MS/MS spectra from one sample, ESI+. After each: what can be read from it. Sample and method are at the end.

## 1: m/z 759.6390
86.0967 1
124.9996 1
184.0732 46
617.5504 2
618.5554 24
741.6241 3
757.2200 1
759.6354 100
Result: SM 38:1;O2, C43H87N2O6P, [M+H]+; sphingomyelin by its class-specific fragments. RT = 428 s.
Assigned peaks: 759.6354 C43H88N2O6P+ precursor | 741.6241 C43H86N2O5P+ | 184.0732 C5H15NO4P+

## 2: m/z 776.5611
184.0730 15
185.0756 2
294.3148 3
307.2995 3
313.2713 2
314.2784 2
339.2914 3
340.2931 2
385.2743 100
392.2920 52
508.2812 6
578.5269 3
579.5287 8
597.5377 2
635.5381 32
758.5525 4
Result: Composition C45H79NO7P+; not identified further. Confidence 1.00. RT = 430 s.
Assigned peaks: 508.2812 C27H43NO6P+ | 392.2920 C20H43NO4P+ | 385.2743 C25H37O3+ | 184.0730 C5H15NO4P+

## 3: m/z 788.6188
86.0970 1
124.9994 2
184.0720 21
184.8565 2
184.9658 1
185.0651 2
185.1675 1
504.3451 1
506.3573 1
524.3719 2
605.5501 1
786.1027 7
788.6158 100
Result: Level 3: PC 36:1 | C44H86NO8P | [M+H]+. Only the total of carbons and double bonds is known. RT = 431 s.
Assigned peaks: 788.6158 C44H87NO8P+ precursor | 605.5501 C39H73O4+ | 524.3719 C26H55NO7P+ | 184.0720 C9H12O4+• | 124.9994 C2H6O4P+ | 86.0970 C5H12N+

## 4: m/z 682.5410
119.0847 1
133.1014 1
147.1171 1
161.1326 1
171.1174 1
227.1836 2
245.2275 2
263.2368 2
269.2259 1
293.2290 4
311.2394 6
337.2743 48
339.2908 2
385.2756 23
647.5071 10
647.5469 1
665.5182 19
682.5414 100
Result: Fragments are those of a diacylglycerol. Mass fits DG 18:2_22:6, C43H68O5, as [M+NH4]+. Chain lengths come from the fragments; sn-positions and double-bond positions are open. RT = 433 s.
Assigned peaks: 682.5414 C43H72NO5+ precursor | 647.5071 C43H67O4+ | 385.2756 C25H37O3+ | 337.2743 C21H37O3+ | 245.2275 C18H29+

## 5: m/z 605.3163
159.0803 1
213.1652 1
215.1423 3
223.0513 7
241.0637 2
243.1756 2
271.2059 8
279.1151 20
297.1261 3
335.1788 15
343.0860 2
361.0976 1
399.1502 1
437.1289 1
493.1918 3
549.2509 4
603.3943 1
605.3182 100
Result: Putatively Bis (2,4-di-tert-butylphenyl) pentaerythritol diphosphite (C33H50O6P2, [M+H]+): CC(C)(C)c1ccc(OP2OCC3(CO2)COP(Oc2ccc(C(C)(C)C)cc2C(C)(C)C)OC3)c(C(C)(C)C)c1 Stereochemistry is not determined. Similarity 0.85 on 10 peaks. RT = 435 s.
Assigned peaks: 605.3182 C33H51O6P2+ precursor | 335.1788 C19H28O3P+ | 279.1151 C15H20O3P+ | 271.2059 C19H27O+ | 243.1756 C17H23O+ | 223.0513 C11H12O3P+ | 215.1423 C15H19O+ | 159.0803 C11H11O+

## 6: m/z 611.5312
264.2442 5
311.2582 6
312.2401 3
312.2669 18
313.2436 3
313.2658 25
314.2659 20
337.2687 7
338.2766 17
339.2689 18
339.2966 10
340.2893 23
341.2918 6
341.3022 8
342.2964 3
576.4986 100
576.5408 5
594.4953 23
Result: No confident match or formula. RT = 435 s

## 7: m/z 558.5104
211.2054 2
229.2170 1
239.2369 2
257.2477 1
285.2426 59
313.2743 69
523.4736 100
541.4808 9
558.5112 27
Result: Head-group and chain ions give diacylglycerol: DG 14:0_16:0, C33H64O5, [M+NH4]+. RT = 438 s.
Assigned peaks: 558.5112 C33H68NO5+ precursor | 541.4808 C33H65O5+ | 523.4736 C33H63O4+ | 313.2743 C19H37O3+ | 285.2426 C17H33O3+

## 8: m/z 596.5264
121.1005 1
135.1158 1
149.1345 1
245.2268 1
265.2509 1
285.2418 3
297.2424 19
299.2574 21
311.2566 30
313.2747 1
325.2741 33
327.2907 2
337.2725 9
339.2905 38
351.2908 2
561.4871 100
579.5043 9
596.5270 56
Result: Level 3: DG 33:2 | C36H66O5 | [M+NH4]+. RT = 438 s.
Assigned peaks: 596.5270 C36H70NO5+ precursor | 561.4871 C36H65O4+ | 339.2905 C21H39O3+ | 337.2725 C21H37O3+ | 325.2741 C20H37O3+ | 311.2566 C19H35O3+ | 299.2574 C18H35O3+ | 297.2424 C18H33O3+

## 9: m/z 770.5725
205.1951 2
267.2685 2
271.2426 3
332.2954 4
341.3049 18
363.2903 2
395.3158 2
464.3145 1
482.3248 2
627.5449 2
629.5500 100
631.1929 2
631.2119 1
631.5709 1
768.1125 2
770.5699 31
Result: Lipid: PE 38:3 (C43H80NO8P, [M+H]+). Only the total of carbons and double bonds is known. RT = 439 s.
Assigned peaks: 770.5699 C43H81NO8P+ precursor | 629.5500 C41H73O4+ | 341.3049 C21H41O3+

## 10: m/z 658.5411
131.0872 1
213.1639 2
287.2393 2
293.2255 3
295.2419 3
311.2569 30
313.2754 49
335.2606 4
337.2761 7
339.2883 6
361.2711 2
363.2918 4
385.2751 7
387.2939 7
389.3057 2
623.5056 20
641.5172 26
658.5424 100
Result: Level 3: DG 38:6 | C41H68O5 | [M+NH4]+. RT = 441 s.
Assigned peaks: 658.5424 C41H72NO5+ precursor | 641.5172 C41H69O5+ | 623.5056 C41H67O4+ | 385.2751 C25H37O3+ | 339.2883 C21H39O3+ | 337.2761 C24H35N+• | 313.2754 C19H37O3+ | 311.2569 C19H35O3+ | 295.2419 C22H31+ | 293.2255 C22H29+

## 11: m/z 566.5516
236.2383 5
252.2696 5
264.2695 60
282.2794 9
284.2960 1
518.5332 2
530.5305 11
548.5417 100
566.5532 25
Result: Level 3: Cer 18:1;O2/18:0 | C36H71NO3 | [M+H]+. Double-bond positions are not determined. RT = 446 s.
Assigned peaks: 566.5532 C36H72NO3+ precursor | 548.5417 C36H70NO2+ | 530.5305 C36H68NO+ | 282.2794 C18H36NO+ | 264.2695 C18H34N+ | 252.2696 C17H34N+ | 236.2383 C16H30N+

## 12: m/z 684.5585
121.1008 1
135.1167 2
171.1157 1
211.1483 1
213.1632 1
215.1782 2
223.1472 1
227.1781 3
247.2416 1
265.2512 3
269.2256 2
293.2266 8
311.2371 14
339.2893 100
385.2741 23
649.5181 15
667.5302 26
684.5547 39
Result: [M+NH4]+ of DG 18:1_22:6, C43H70O5 (rule-based lipid annotation). Chain lengths come from the fragments; sn-positions and double-bond positions are open. RT = 449 s.
Assigned peaks: 684.5547 C43H74NO5+ precursor | 667.5302 C43H71O5+ | 649.5181 C43H69O4+ | 385.2741 C25H37O3+ | 339.2893 C21H39O3+ | 311.2371 C22H31O+ | 293.2266 C22H29+

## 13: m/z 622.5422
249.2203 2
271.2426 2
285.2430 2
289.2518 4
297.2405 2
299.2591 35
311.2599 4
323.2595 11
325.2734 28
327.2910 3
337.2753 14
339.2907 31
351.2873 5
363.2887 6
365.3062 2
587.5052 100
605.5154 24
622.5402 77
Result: Level 3: DG 35:3 | C38H68O5 | [M+NH4]+. Sum composition; the individual chains are not resolved. RT = 452 s.
Assigned peaks: 622.5402 C38H72NO5+ precursor | 605.5154 C38H69O5+ | 587.5052 C38H67O4+ | 363.2887 C23H39O3+ | 339.2907 C21H39O3+ | 337.2753 C21H37O3+ | 325.2734 C20H37O3+ | 323.2595 C20H35O3+ | 311.2599 C19H35O3+ | 299.2591 C18H35O3+

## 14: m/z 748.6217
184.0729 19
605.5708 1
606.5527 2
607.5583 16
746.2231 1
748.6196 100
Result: Level 3: PC O-34:0 | C42H86NO7P | [M+H]+. RT = 452 s.
Assigned peaks: 748.6196 C42H87NO7P+ precursor | 184.0729 C5H15NO4P+

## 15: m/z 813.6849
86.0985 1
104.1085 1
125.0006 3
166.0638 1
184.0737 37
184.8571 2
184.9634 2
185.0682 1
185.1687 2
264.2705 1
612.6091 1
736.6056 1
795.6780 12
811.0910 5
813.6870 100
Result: sphingomyelin; SM 42:2;O2; C47H93N2O6P; [M+H]+. RT = 457 s.
Assigned peaks: 813.6870 C47H94N2O6P+ precursor | 795.6780 C47H92N2O5P+ | 184.0737 C5H15NO4P+ | 125.0006 C2H6O4P+

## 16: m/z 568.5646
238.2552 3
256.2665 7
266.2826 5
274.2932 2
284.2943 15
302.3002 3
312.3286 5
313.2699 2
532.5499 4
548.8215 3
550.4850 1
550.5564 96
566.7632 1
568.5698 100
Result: Cer 36:0;O2, C36H73NO3, [M+H]+ (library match). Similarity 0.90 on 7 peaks. RT = 458 s.
Assigned peaks: 568.5698 C36H74NO3+ precursor | 550.5564 C36H72NO2+ | 284.2943 C18H38NO+

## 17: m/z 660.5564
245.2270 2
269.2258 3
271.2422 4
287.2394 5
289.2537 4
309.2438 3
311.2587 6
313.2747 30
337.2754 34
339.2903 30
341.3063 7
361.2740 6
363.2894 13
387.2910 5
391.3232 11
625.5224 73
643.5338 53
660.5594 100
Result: Level 3: DG 38:5 | C41H70O5 | [M+NH4]+. Only the total of carbons and double bonds is known. RT = 464 s.
Assigned peaks: 660.5594 C41H74NO5+ precursor | 625.5224 C41H69O4+ | 387.2910 C25H39O3+ | 363.2894 C23H39O3+ | 361.2740 C23H37O3+ | 341.3063 C21H41O3+ | 339.2903 C21H39O3+ | 337.2754 C21H37O3+ | 313.2747 C19H37O3+ | 311.2587 C19H35O3+ | 309.2438 C19H33O3+ | 289.2537 C20H33O+ | 271.2422 C20H31+

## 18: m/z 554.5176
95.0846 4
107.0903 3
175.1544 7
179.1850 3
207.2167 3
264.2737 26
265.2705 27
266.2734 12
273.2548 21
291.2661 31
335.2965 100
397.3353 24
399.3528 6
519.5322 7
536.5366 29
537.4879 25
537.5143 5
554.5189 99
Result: Unassigned. RT = 466 s

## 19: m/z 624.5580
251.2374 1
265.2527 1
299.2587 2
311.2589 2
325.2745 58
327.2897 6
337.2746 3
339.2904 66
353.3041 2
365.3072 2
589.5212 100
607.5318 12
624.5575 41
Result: Head-group and chain ions give diacylglycerol: DG 17:1_18:1, C38H70O5, [M+NH4]+. RT = 466 s.
Assigned peaks: 624.5575 C38H74NO5+ precursor | 607.5318 C38H71O5+ | 589.5212 C38H69O4+ | 339.2904 C21H39O3+ | 327.2897 C20H39O3+ | 325.2745 C20H37O3+

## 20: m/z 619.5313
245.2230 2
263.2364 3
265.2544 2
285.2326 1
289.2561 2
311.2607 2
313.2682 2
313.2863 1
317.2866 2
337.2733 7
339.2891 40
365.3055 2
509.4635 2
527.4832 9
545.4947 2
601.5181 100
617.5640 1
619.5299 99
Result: Ion C39H71O5+, likely [M+H]+ of C39H70O5; structure open. Class: Glycerolipids. Confidence 0.99. RT = 469 s.
Assigned peaks: 619.5299 C39H71O5+ precursor | 601.5181 C39H69O4+ | 527.4832 C36H63O2+ | 339.2891 C21H39O3+ | 337.2733 C21H37O3+

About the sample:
Sample origin: Homo sapiens
Time: 24 hours
Genotype: TM6SF2 E167K overexpression
Method: positive mode QTOF
Medium: delipidated serum DMEM
Strain: HuH-7_Lok
Material: cells
Dose: 200 uM
Treatment: BSA-oleic acid
Dataset: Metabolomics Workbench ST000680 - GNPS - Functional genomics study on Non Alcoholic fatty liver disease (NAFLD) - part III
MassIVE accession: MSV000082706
